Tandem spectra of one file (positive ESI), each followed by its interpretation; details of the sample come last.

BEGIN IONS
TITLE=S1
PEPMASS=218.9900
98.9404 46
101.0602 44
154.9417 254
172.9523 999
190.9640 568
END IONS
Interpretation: No annotation. It comes off at 1563 s.

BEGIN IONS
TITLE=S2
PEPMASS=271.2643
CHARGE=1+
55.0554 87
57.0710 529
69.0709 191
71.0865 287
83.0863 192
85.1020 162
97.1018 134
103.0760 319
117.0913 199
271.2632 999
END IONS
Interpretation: Fragment formulas: 103.0760 C5H11O2+, 57.0710 C4H9+. C17H35O2+; most likely C17H34O2 as [M+H]+. No structure assigned. Likely class: Fatty Acyls. Confidence 0.99. It comes off at 1565 s.
Possible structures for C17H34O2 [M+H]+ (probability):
- Methyl hexadecanoate, CCCCCCCCCCCCCCCC(=O)OC, p=0.38
- other, p=0.62

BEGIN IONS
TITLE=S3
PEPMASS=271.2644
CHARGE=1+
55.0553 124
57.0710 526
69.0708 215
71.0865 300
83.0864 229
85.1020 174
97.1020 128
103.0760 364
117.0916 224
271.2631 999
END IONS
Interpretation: Fragment formulas: 103.0760 C5H11O2+, 57.0710 C4H9+. C17H35O2+; most likely C17H34O2 as [M+H]+. No structure assigned. Likely class: Fatty Acyls. Confidence 0.99. It comes off at 1566 s.
Possible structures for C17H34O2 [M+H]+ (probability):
- Methyl hexadecanoate, CCCCCCCCCCCCCCCC(=O)OC, p=0.38
- other, p=0.62

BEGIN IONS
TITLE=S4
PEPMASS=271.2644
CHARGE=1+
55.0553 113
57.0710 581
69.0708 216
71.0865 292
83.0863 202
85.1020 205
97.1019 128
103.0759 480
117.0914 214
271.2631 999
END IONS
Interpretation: Assigned ions: 103.0759 C5H11O2+, 71.0865 C5H11+, 57.0710 C4H9+. C17H35O2+; most likely C17H34O2 as [M+H]+. No structure assigned. Confidence 0.99. It comes off at 1568 s.
Possible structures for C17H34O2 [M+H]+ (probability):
- Methyl hexadecanoate, CCCCCCCCCCCCCCCC(=O)OC, p=0.38
- other, p=0.62

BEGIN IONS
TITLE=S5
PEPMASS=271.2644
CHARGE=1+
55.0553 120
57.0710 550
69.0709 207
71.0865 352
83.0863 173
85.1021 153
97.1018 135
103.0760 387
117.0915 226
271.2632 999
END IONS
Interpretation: Fragment formulas: 117.0915 C6H13O2+, 103.0760 C5H11O2+, 83.0863 C6H11+, 71.0865 C5H11+, 69.0709 C5H9+, 57.0710 C4H9+. C17H35O2+; most likely C17H34O2 as [M+H]+. No structure assigned. Likely class: Fatty Acyls. Confidence 0.99. It comes off at 1569 s.
Possible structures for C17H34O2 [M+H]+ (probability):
- Methyl hexadecanoate, CCCCCCCCCCCCCCCC(=O)OC, p=0.38
- other, p=0.62

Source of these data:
Organism or sample type: Streptomyces coelicolor
MS platform: Diones UltiMate 3000
Study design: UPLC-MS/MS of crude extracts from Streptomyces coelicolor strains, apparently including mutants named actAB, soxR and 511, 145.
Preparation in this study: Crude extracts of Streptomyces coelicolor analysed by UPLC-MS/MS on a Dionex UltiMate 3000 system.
Study: Streptomyces data August 2019
